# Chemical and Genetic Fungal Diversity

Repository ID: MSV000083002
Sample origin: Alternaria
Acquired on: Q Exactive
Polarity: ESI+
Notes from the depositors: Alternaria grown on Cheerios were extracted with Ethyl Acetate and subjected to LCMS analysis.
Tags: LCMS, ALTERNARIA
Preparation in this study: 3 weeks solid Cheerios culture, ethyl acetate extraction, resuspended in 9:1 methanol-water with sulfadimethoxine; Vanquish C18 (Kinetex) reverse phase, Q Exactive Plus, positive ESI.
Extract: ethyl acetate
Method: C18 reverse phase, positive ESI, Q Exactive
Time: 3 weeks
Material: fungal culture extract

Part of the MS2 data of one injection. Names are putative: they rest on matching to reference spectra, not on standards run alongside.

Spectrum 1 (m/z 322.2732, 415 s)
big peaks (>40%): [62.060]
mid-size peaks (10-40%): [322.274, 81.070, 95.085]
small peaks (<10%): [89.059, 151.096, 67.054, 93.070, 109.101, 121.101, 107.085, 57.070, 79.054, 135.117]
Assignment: The ion is C20H36NO2+. Likely class: Organonitrogen compounds.
Assigned peaks: m/z 322.274 C20H36NO2+ (precursor) | m/z 135.117 C10H15+ | m/z 109.101 C8H13+ | m/z 107.085 C8H11+ | m/z 95.085 C7H11+ | m/z 93.070 C7H9+ | m/z 81.070 C6H9+ | m/z 79.054 C6H7+ | m/z 67.054 C5H7+ | m/z 62.060 C2H8NO+ | m/z 57.070 C4H9+

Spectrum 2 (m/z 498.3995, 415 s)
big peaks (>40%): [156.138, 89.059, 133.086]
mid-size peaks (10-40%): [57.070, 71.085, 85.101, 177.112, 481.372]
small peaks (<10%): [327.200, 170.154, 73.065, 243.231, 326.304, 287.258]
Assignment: The ion is C25H56NO8+. Likely class: Organooxygen compounds.
Assigned peaks: m/z 481.372 C25H53O8+ (NH3 lost) | m/z 327.200 C14H31O8+ | m/z 243.231 C15H31O2+ | m/z 177.112 C8H17O4+ | m/z 170.154 C10H20NO+ | m/z 156.138 C9H18NO+ | m/z 133.086 C6H13O3+ | m/z 89.059 C4H9O2+ | m/z 85.101 C6H13+ | m/z 73.065 C4H9O+ | m/z 71.085 C5H11+ | m/z 57.070 C4H9+

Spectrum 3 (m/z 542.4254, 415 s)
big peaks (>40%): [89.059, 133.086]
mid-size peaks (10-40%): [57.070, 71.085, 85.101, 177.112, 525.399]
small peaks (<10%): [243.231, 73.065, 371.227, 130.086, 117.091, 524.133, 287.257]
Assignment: The ion is C27H60NO9+.
Assigned peaks: m/z 525.399 C27H57O9+ (NH3 lost) | m/z 371.227 C16H35O9+ | m/z 287.257 C17H35O3+ | m/z 243.231 C15H31O2+ | m/z 177.112 C8H17O4+ | m/z 133.086 C6H13O3+ | m/z 117.091 C6H13O2+ | m/z 89.059 C4H9O2+ | m/z 85.101 C6H13+ | m/z 73.065 C4H9O+ | m/z 71.085 C5H11+ | m/z 57.070 C4H9+

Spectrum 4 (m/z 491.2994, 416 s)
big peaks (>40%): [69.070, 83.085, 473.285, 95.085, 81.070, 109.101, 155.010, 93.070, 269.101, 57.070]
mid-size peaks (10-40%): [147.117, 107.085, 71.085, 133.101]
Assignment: The ion is C28H43O7+.
Assigned peaks: m/z 269.101 C13H17O6+ | m/z 147.117 C11H15+ | m/z 133.101 C10H13+ | m/z 109.101 C8H13+ | m/z 107.085 C8H11+ | m/z 95.085 C7H11+ | m/z 93.070 C7H9+ | m/z 83.085 C6H11+ | m/z 81.070 C6H9+ | m/z 71.085 C5H11+ | m/z 69.070 C5H9+ | m/z 57.070 C4H9+

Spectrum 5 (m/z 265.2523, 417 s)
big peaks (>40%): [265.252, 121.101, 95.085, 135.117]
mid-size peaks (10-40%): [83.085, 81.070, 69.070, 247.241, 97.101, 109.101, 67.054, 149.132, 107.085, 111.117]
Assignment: The ion is C18H33O+. Likely class: Fatty Acyls.
Assigned peaks: m/z 265.252 C18H33O+ (precursor) | m/z 247.241 C18H31+ (H2O lost) | m/z 149.132 C11H17+ | m/z 135.117 C10H15+ | m/z 111.117 C8H15+ | m/z 109.101 C8H13+ | m/z 107.085 C8H11+ | m/z 97.101 C7H13+ | m/z 95.085 C7H11+ | m/z 83.085 C6H11+ | m/z 81.070 C6H9+ | m/z 69.070 C5H9+ | m/z 67.054 C5H7+

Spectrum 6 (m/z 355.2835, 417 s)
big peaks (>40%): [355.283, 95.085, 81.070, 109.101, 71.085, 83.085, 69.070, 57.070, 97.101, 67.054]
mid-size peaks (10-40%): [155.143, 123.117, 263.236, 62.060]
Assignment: The ion is C21H39O4+.
Assigned peaks: m/z 355.283 C21H39O4+ (precursor) | m/z 263.236 C18H31O+ (C3H8O3 lost) | m/z 155.143 C10H19O+ | m/z 123.117 C9H15+ | m/z 109.101 C8H13+ | m/z 97.101 C7H13+ | m/z 95.085 C7H11+ | m/z 83.085 C6H11+ | m/z 81.070 C6H9+ | m/z 71.085 C5H11+ | m/z 69.070 C5H9+ | m/z 67.054 C5H7+ | m/z 57.070 C4H9+

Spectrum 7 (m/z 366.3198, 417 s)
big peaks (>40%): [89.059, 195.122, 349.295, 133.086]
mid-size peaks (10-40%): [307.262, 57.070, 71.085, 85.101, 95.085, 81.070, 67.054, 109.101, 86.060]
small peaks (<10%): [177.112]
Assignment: Ion C19H44NO5+, likely [M+NH4]+ of C19H40O5; structure open.
Candidates for C19H40O5 [M+NH4]+, with the chance of each: 2-[2-[2-(2-undecoxyethoxy)ethoxy]ethoxy]ethanol, CCCCCCCCCCCOCCOCCOCCOCCO, p=0.50 | 2-[2-[2-[2-(9-methyldecoxy)ethoxy]ethoxy]ethoxy]ethanol, CC(C)CCCCCCCCOCCOCCOCCOCCO, p=0.04 | something else, p=0.46
Assigned peaks: m/z 349.295 C19H41O5+ (NH3 lost) | m/z 195.122 C8H19O5+ | m/z 109.101 C8H13+ | m/z 95.085 C7H11+ | m/z 85.101 C6H13+ | m/z 81.070 C6H9+ | m/z 71.085 C5H11+ | m/z 67.054 C5H7+ | m/z 57.070 C4H9+

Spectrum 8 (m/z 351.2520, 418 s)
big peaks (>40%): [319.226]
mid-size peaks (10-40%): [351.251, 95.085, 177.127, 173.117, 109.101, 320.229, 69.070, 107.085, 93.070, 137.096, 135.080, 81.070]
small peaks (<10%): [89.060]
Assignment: Ion C21H35O4+, likely [M+H]+ of C21H34O4; structure open.
Assigned peaks: m/z 351.251 C21H35O4+ (precursor) | m/z 319.226 C20H31O3+ (CH4O lost) | m/z 177.127 C12H17O+ | m/z 173.117 C9H17O3+ | m/z 137.096 C9H13O+ | m/z 135.080 C9H11O+ | m/z 109.101 C8H13+ | m/z 107.085 C8H11+ | m/z 95.085 C7H11+ | m/z 93.070 C7H9+ | m/z 81.070 C6H9+ | m/z 69.070 C5H9+

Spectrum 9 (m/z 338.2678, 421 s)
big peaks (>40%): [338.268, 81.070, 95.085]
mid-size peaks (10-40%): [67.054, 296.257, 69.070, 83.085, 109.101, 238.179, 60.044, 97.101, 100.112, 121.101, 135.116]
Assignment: The ion is C20H36NO3+.
Assigned peaks: m/z 338.268 C20H36NO3+ (precursor) | m/z 296.257 C18H34NO2+ (C2H2O lost) | m/z 238.179 C14H24NO2+ | m/z 135.116 C10H15+ | m/z 109.101 C8H13+ | m/z 100.112 C6H14N+ | m/z 97.101 C7H13+ | m/z 95.085 C7H11+ | m/z 83.085 C6H11+ | m/z 81.070 C6H9+ | m/z 69.070 C5H9+ | m/z 67.054 C5H7+ | m/z 60.044 C2H6NO+

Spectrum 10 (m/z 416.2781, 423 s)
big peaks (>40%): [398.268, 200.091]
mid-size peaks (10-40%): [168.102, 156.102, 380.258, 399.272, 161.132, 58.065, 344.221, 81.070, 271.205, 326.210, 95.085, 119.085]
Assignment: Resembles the [M+H]+ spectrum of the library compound (CCC(C)c1c(O)c(C(=O)C2C3C(C)CC(C)CC3C=CC2C2(C)OC2C)c(O)n1C, m/z 430.2952); the precursor differs by -CH2. (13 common, 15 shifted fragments) Formula C25H37NO4, [M+H]+. The link is tentative.
Assigned peaks: m/z 398.268 C25H36NO3+ (H2O lost) | m/z 380.258 C25H34NO2+ (2 H2O lost) | m/z 344.221 C21H30NO3+ (C4H8O lost) | m/z 326.210 C21H28NO2+ (C4H10O2 lost) | m/z 200.091 C9H14NO4+ | m/z 168.102 C9H14NO2+ | m/z 161.132 C12H17+ | m/z 156.102 C8H14NO2+ | m/z 119.085 C9H11+ | m/z 95.085 C7H11+ | m/z 81.070 C6H9+

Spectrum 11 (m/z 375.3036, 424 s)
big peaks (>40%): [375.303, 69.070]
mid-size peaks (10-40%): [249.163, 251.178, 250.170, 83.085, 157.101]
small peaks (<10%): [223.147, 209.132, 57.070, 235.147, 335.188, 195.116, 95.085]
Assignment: The ion is C28H39+.
Assigned peaks: m/z 375.303 C28H39+ (precursor) | m/z 251.178 C19H23+ | m/z 250.170 C19H22+• | m/z 249.163 C19H21+ | m/z 235.147 C18H19+ | m/z 223.147 C17H19+ | m/z 209.132 C16H17+ | m/z 195.116 C15H15+ | m/z 157.101 C12H13+ | m/z 95.085 C7H11+ | m/z 83.085 C6H11+ | m/z 69.070 C5H9+ | m/z 57.070 C4H9+

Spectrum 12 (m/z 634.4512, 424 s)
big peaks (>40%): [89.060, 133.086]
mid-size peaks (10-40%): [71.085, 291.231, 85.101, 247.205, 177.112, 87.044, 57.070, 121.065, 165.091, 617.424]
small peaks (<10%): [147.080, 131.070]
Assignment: The ion is C33H64NO10+.
Assigned peaks: m/z 617.424 C33H61O10+ (NH3 lost) | m/z 291.231 C19H31O2+ | m/z 247.205 C17H27O+ | m/z 177.112 C8H17O4+ | m/z 165.091 C10H13O2+ | m/z 147.080 C10H11O+ | m/z 133.086 C6H13O3+ | m/z 131.070 C6H11O3+ | m/z 121.065 C8H9O+ | m/z 89.060 C4H9O2+ | m/z 87.044 C4H7O2+ | m/z 85.101 C6H13+ | m/z 71.085 C5H11+ | m/z 57.070 C4H9+

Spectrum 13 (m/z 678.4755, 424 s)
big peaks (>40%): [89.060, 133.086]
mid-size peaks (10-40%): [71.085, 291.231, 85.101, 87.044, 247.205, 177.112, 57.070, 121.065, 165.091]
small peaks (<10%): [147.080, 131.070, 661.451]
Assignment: The ion is C35H68NO11+.
Assigned peaks: m/z 661.451 C35H65O11+ (NH3 lost) | m/z 291.231 C19H31O2+ | m/z 247.205 C17H27O+ | m/z 177.112 C8H17O4+ | m/z 165.091 C10H13O2+ | m/z 147.080 C10H11O+ | m/z 133.086 C6H13O3+ | m/z 131.070 C6H11O3+ | m/z 121.065 C8H9O+ | m/z 89.060 C4H9O2+ | m/z 87.044 C4H7O2+ | m/z 85.101 C6H13+ | m/z 71.085 C5H11+ | m/z 57.070 C4H9+

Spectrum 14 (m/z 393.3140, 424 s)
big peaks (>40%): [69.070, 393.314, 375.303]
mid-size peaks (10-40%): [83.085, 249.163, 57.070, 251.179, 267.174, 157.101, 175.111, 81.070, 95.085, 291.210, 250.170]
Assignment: The ion is C28H41O+.
Assigned peaks: m/z 393.314 C28H41O+ (precursor) | m/z 375.303 C28H39+ (H2O lost) | m/z 291.210 C22H27+ | m/z 267.174 C19H23O+ | m/z 251.179 C19H23+ | m/z 249.163 C19H21+ | m/z 175.111 C12H15O+ | m/z 157.101 C12H13+ | m/z 95.085 C7H11+ | m/z 83.085 C6H11+ | m/z 81.070 C6H9+ | m/z 69.070 C5H9+ | m/z 57.070 C4H9+

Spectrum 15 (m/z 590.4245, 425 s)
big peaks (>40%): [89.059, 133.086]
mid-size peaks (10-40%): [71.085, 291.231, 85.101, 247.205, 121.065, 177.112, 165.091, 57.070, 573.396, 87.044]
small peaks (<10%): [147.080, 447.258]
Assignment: The ion is C31H60NO9+. Likely class: Phenol ethers.
Assigned peaks: m/z 573.396 C31H57O9+ (NH3 lost) | m/z 447.258 C22H39O9+ | m/z 291.231 C19H31O2+ | m/z 247.205 C17H27O+ | m/z 165.091 C10H13O2+ | m/z 147.080 C10H11O+ | m/z 121.065 C8H9O+ | m/z 87.044 C4H7O2+ | m/z 85.101 C6H13+ | m/z 71.085 C5H11+ | m/z 57.070 C4H9+

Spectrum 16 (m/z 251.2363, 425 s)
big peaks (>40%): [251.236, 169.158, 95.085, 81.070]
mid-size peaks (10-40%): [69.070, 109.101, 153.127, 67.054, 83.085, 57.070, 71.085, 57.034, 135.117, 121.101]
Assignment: Ion C17H31O+, likely [M+H]+ of C17H30O; structure open.
Candidates for C17H30O [M+H]+, with the chance of each: CCCCCCCCC(=O)C=CC1CCCCC1 (in silico), p=0.11 | something else, p=0.89
Assigned peaks: m/z 251.236 C17H31O+ (precursor) | m/z 169.158 C11H21O+ (C6H10 lost) | m/z 153.127 C10H17O+ (C7H14 lost) | m/z 135.117 C10H15+ | m/z 109.101 C8H13+ | m/z 95.085 C7H11+ | m/z 83.085 C6H11+ | m/z 81.070 C6H9+ | m/z 71.085 C5H11+ | m/z 69.070 C5H9+ | m/z 67.054 C5H7+ | m/z 57.070 C4H9+ | m/z 57.034 C3H5O+

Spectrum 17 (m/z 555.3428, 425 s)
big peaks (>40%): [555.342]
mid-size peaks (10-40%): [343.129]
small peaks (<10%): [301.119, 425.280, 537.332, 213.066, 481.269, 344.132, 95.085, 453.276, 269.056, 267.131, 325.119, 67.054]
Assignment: Ion C27H52N2NaO6S+, likely [M+Na]+ of C27H52N2O6S; structure open. Likely class: Fatty Acyls.
Candidates for C27H52N2O6S [M+Na]+, with the chance of each: CCCCCCCCCCCCCC(O)CC(=O)SCCNC(=O)CCNC(=O)C(O)C(C)(C)CO (in silico), p=0.09 | CC(C)CCCCCCCCCCC(O)CC(=O)SCCNC(=O)CCNC(=O)C(O)C(C)(C)CO (in silico), p=0.03 | something else, p=0.88
Assigned peaks: m/z 555.342 C27H52N2NaO6S+ (precursor) | m/z 537.332 C27H50N2NaO5S+ (H2O lost) | m/z 481.269 C23H42N2NaO5S+ (C4H10O lost) | m/z 425.280 C21H42N2NaO3S+ | m/z 343.129 C13H24N2NaO5S+ | m/z 325.119 C13H22N2NaO4S+ | m/z 267.131 C11H20N2NaO4+ | m/z 95.085 C7H11+ | m/z 67.054 C5H7+

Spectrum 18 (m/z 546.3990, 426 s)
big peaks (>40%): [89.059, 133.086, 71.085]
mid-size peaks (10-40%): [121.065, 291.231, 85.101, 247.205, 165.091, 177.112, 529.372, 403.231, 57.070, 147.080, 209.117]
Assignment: The ion is C29H56NO8+. Likely class: Benzene and substituted derivatives.
Assigned peaks: m/z 529.372 C29H53O8+ (NH3 lost) | m/z 403.231 C20H35O8+ | m/z 291.231 C19H31O2+ | m/z 247.205 C17H27O+ | m/z 209.117 C12H17O3+ | m/z 165.091 C10H13O2+ | m/z 147.080 C10H11O+ | m/z 121.065 C8H9O+ | m/z 85.101 C6H13+ | m/z 71.085 C5H11+ | m/z 57.070 C4H9+

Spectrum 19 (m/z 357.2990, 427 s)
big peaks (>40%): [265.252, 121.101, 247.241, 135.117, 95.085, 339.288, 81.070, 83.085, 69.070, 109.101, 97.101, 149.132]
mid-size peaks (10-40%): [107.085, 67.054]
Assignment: [M+H]+ of MG 18:1, C21H40O4; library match, given at the level the spectrum supports.
Assigned peaks: m/z 339.288 C21H39O3+ (H2O lost) | m/z 265.252 C18H33O+ (C3H8O3 lost) | m/z 247.241 C18H31+ | m/z 149.132 C11H17+ | m/z 135.117 C10H15+ | m/z 109.101 C8H13+ | m/z 107.085 C8H11+ | m/z 97.101 C7H13+ | m/z 95.085 C7H11+ | m/z 83.085 C6H11+ | m/z 81.070 C6H9+ | m/z 69.070 C5H9+ | m/z 67.054 C5H7+

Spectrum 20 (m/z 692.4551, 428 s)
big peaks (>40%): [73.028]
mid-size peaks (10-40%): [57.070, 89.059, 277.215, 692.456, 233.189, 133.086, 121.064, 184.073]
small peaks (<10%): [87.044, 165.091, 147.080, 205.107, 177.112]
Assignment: Ion C35H66NO12+, likely [M+NH4]+ of C35H62O12; structure open. Likely class: Benzene and substituted derivatives.
Candidates for C35H62O12 [M+NH4]+, with the chance of each: CC(C)(C)CC(C)(C)c1ccc(OCCOCCOCCOCCOCCOCCOCCOCCOCCOCCOC=O)cc1 (in silico), p=0.15 | something else, p=0.85
Assigned peaks: m/z 692.456 C35H66NO12+ (precursor) | m/z 277.215 C18H29O2+ | m/z 233.189 C16H25O+ | m/z 205.107 C9H17O5+ | m/z 184.073 C9H12O4+• | m/z 177.112 C8H17O4+ | m/z 165.091 C10H13O2+ | m/z 147.080 C10H11O+ | m/z 133.086 C6H13O3+ | m/z 121.064 C8H9O+ | m/z 89.059 C4H9O2+ | m/z 87.044 C4H7O2+ | m/z 73.028 C3H5O2+ | m/z 57.070 C4H9+

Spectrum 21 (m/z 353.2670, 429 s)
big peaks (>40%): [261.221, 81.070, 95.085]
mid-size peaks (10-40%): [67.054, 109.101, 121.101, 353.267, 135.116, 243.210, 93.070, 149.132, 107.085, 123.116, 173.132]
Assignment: Lipid MG 18:3 (C21H36O4, [M+H]+); chains and positions are not fixed.
Assigned peaks: m/z 353.267 C21H37O4+ (precursor) | m/z 261.221 C18H29O+ (C3H8O3 lost) | m/z 243.210 C18H27+ | m/z 173.132 C13H17+ | m/z 149.132 C11H17+ | m/z 135.116 C10H15+ | m/z 123.116 C9H15+ | m/z 109.101 C8H13+ | m/z 107.085 C8H11+ | m/z 95.085 C7H11+ | m/z 93.070 C7H9+ | m/z 81.070 C6H9+ | m/z 67.054 C5H7+

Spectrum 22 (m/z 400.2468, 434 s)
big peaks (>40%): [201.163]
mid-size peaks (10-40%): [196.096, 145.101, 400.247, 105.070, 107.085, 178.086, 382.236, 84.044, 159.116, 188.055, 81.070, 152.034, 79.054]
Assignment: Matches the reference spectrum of Altersetin. Formula C24H33NO4, ion [M+H]+, structure CC=CC=CC1C=CC2CC(C)CCC2C1(C)C(O)=C1C(=O)C(C(C)O)N=C1O. Alternative with the same formula: CC=CC=CC1C=CC2CC(C)CCC2C1(C)C(=O)c1c(O)[nH]c(C(C)O)c1O. Class: Organoheterocyclic compounds > Pyrrolines.
Assigned peaks: m/z 400.247 C24H34NO4+ (precursor) | m/z 382.236 C24H32NO3+ (H2O lost) | m/z 201.163 C15H21+ | m/z 196.096 C10H14NO3+ | m/z 178.086 C10H12NO2+ | m/z 159.116 C12H15+ | m/z 152.034 C7H6NO3+ | m/z 145.101 C11H13+ | m/z 107.085 C8H11+ | m/z 105.070 C8H9+ | m/z 84.044 C4H6NO+ | m/z 81.070 C6H9+ | m/z 79.054 C6H7+

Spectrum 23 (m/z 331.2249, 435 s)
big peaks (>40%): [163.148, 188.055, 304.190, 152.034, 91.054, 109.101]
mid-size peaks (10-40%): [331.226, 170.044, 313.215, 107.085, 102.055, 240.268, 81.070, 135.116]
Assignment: The ion is C21H31O3+.
Assigned peaks: m/z 331.226 C21H31O3+ (precursor) | m/z 313.215 C21H29O2+ (H2O lost) | m/z 163.148 C12H19+ | m/z 135.116 C10H15+ | m/z 109.101 C8H13+ | m/z 107.085 C8H11+ | m/z 91.054 C7H7+ | m/z 81.070 C6H9+

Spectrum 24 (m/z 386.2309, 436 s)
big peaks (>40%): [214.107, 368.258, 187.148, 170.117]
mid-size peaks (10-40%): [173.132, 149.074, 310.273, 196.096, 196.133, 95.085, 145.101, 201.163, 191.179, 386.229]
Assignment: Ion C23H32NO4+, likely [M+H]+ of C23H31NO4; structure open.
Assigned peaks: m/z 386.229 C23H32NO4+ (precursor) | m/z 214.107 C10H16NO4+ | m/z 201.163 C15H21+ | m/z 196.133 C11H18NO2+ | m/z 196.096 C10H14NO3+ | m/z 191.179 C14H23+ | m/z 187.148 C14H19+ | m/z 173.132 C13H17+ | m/z 170.117 C9H16NO2+ | m/z 145.101 C11H13+ | m/z 95.085 C7H11+

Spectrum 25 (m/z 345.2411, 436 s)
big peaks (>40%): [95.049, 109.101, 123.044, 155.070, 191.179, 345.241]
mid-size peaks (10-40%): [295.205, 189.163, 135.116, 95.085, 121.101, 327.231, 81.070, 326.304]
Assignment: The ion is C22H33O3+. Likely class: Prenol lipids.
Assigned peaks: m/z 345.241 C22H33O3+ (precursor) | m/z 327.231 C22H31O2+ (H2O lost) | m/z 295.205 C21H27O+ (CH6O2 lost) | m/z 191.179 C14H23+ | m/z 189.163 C14H21+ | m/z 155.070 C8H11O3+ | m/z 135.116 C10H15+ | m/z 123.044 C7H7O2+ | m/z 109.101 C8H13+ | m/z 95.085 C7H11+ | m/z 95.049 C6H7O+ | m/z 81.070 C6H9+

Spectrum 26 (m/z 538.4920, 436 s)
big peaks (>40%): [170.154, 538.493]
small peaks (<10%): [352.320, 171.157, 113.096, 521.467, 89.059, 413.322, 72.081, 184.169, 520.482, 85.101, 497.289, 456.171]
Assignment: Ion C32H64N3O3+, likely [M+H]+ of C32H63N3O3; structure open.
Assigned peaks: m/z 538.493 C32H64N3O3+ (precursor) | m/z 352.320 C22H42NO2+ | m/z 170.154 C10H20NO+ | m/z 113.096 C7H13O+

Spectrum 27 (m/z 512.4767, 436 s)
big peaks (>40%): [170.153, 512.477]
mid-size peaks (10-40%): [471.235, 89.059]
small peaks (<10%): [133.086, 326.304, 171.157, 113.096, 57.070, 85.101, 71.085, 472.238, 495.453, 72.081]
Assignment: Tentative composition C30H62N3O3+.
Assigned peaks: m/z 512.477 C30H62N3O3+ (precursor) | m/z 326.304 C20H40NO2+ | m/z 170.153 C10H20NO+ | m/z 113.096 C7H13O+ | m/z 85.101 C6H13+ | m/z 57.070 C4H9+

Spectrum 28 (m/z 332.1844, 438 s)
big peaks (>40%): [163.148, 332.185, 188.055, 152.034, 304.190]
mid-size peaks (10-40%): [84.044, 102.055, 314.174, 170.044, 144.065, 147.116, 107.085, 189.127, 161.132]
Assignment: The ion is C19H26NO4+.
Assigned peaks: m/z 332.185 C19H26NO4+ (precursor) | m/z 314.174 C19H24NO3+ (H2O lost) | m/z 304.190 C18H26NO3+ (CO lost) | m/z 189.127 C13H17O+ | m/z 170.044 C7H8NO4+ | m/z 163.148 C12H19+ | m/z 161.132 C12H17+ | m/z 152.034 C7H6NO3+ | m/z 147.116 C11H15+ | m/z 144.065 C6H10NO3+ | m/z 107.085 C8H11+ | m/z 102.055 C4H8NO2+ | m/z 84.044 C4H6NO+

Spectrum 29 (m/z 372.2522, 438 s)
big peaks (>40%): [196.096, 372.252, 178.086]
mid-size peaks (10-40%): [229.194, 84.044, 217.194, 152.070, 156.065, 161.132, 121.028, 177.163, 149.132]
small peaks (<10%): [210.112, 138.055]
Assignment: Ion C23H34NO3+, likely [M+H]+ of C23H33NO3; structure open.
Assigned peaks: m/z 372.252 C23H34NO3+ (precursor) | m/z 229.194 C17H25+ | m/z 217.194 C16H25+ | m/z 210.112 C11H16NO3+ | m/z 196.096 C10H14NO3+ | m/z 178.086 C10H12NO2+ | m/z 177.163 C13H21+ | m/z 161.132 C12H17+ | m/z 156.065 C7H10NO3+ | m/z 152.070 C8H10NO2+ | m/z 149.132 C11H17+ | m/z 138.055 C7H8NO2+ | m/z 121.028 C7H5O2+ | m/z 84.044 C4H6NO+

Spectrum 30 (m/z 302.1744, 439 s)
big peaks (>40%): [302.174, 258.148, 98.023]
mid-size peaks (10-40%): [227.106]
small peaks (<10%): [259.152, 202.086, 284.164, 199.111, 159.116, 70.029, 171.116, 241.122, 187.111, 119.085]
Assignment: Ion C18H24NO3+, likely [M+H]+ of C18H23NO3; structure open.
Assigned peaks: m/z 302.174 C18H24NO3+ (precursor) | m/z 284.164 C18H22NO2+ (H2O lost) | m/z 258.148 C16H20NO2+ (C2H4O lost) | m/z 227.106 C15H15O2+ (C3H9NO lost) | m/z 202.086 C12H12NO2+ | m/z 199.111 C14H15O+ | m/z 171.116 C13H15+ | m/z 159.116 C12H15+ | m/z 98.023 C4H4NO2+ | m/z 70.029 C3H4NO+

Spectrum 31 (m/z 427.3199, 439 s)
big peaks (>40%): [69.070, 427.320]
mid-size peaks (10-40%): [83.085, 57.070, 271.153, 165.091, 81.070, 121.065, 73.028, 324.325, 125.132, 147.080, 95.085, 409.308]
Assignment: The ion is C28H43O3+.
Assigned peaks: m/z 427.320 C28H43O3+ (precursor) | m/z 409.308 C28H41O2+ (H2O lost) | m/z 165.091 C10H13O2+ | m/z 147.080 C10H11O+ | m/z 125.132 C9H17+ | m/z 121.065 C8H9O+ | m/z 95.085 C7H11+ | m/z 83.085 C6H11+ | m/z 81.070 C6H9+ | m/z 73.028 C3H5O2+ | m/z 69.070 C5H9+ | m/z 57.070 C4H9+

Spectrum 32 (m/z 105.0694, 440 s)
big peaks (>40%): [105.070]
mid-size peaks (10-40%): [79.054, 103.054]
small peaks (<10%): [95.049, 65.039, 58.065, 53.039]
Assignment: The ion is C8H9+.
Assigned peaks: m/z 105.070 C8H9+ (precursor) | m/z 79.054 C6H7+ (C2H2 lost) | m/z 65.039 C5H5+ (C3H4 lost) | m/z 53.039 C4H5+ (C4H4 lost)

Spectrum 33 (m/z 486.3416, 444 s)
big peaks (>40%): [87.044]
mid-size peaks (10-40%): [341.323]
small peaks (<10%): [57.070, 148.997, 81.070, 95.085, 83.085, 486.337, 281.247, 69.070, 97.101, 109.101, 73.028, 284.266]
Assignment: Tentative composition C26H48NO7+.
Assigned peaks: m/z 486.337 C26H48NO7+ (precursor) | m/z 281.247 C18H33O2+ | m/z 109.101 C8H13+ | m/z 97.101 C7H13+ | m/z 95.085 C7H11+ | m/z 87.044 C4H7O2+ | m/z 83.085 C6H11+ | m/z 81.070 C6H9+ | m/z 73.028 C3H5O2+ | m/z 69.070 C5H9+ | m/z 57.070 C4H9+
